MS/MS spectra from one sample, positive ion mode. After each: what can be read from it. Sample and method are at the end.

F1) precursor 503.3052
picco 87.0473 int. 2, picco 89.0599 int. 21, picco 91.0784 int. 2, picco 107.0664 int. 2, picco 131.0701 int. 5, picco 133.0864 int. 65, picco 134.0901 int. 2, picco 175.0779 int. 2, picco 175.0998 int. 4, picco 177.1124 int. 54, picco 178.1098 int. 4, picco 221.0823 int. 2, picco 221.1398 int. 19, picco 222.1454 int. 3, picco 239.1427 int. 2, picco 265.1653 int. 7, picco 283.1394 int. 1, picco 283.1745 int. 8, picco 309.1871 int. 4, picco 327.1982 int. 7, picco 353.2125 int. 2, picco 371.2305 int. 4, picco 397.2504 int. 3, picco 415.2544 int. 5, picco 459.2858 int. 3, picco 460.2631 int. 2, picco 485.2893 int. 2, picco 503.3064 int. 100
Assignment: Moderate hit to undecaethylene glycol, OCCOCCOCCOCCOCCOCCOCCOCCOCCOCCOCCO; C22H46O12 as [M+H]+. The formula is firmer than the structure. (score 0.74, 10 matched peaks). Elutes at 165 s.
Peak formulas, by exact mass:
  89.0599 C4H9O2+
  131.0701 C6H11O3+
  133.0864 C6H13O3+
  177.1124 C8H17O4+
  221.1398 C10H21O5+
  265.1653 C12H25O6+
  283.1745 C12H27O7+
  327.1982 C14H31O8+
  503.3064 C22H47O12+ precursor

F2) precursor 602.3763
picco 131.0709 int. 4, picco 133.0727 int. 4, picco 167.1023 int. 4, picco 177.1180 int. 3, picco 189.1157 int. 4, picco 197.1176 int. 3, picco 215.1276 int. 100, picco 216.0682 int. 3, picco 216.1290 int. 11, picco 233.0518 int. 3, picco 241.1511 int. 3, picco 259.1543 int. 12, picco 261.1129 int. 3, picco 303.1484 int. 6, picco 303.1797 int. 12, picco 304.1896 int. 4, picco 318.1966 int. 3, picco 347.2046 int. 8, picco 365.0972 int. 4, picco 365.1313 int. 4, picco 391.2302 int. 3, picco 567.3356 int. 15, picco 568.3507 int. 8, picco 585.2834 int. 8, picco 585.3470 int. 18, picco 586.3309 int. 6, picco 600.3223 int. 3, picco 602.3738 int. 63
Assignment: C27H56NO13+; most likely C27H52O13 as [M+NH4]+. No structure assigned. Elutes at 232 s.
Possible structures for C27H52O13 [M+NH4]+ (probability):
  O=C(O)CCCCCCCC(=O)OCCOCCOCCOCCOCCOCCOCCOCCOCCO (in silico) 0.19
  not listed 0.81
Peak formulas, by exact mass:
  215.1276 C11H19O4+
  259.1543 C13H23O5+
  303.1797 C15H27O6+
  304.1896 C18H26NO3+
  365.1313 C11H25O13+
  567.3356 C27H51O12+ (loss of H2O + NH3)
  585.3470 C27H53O13+ (loss of NH3)
  602.3738 C27H56NO13+ precursor

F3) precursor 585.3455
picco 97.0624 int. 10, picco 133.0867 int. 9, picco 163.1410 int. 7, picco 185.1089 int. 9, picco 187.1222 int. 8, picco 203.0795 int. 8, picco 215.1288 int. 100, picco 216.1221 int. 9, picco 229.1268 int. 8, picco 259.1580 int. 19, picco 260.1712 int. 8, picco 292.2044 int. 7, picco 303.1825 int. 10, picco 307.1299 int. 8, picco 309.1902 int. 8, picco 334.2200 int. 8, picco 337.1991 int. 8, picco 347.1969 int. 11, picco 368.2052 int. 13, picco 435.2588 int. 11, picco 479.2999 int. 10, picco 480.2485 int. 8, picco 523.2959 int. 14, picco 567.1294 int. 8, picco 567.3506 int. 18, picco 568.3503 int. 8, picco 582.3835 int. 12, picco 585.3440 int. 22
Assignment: The ion is C27H53O13+. This ion alone may not settle the call. Elutes at 233 s.
Peak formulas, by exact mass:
  133.0867 C6H13O3+
  215.1288 C11H19O4+
  303.1825 C15H27O6+
  307.1299 C20H19O3+
  309.1902 C14H29O7+
  435.2588 C21H39O9+
  585.3440 C27H53O13+ precursor

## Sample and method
Organism or sample type: Homo sapiens
Instrument: maXis
Study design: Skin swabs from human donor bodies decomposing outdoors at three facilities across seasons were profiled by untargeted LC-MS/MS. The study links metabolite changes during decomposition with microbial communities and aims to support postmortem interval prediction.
Sample: material: skin swab; treatment: decomposition of donor body outdoors; extract: 80% methanol; clinical group: deceased; method: reverse phase C18, positive ESI, maXis II
Project: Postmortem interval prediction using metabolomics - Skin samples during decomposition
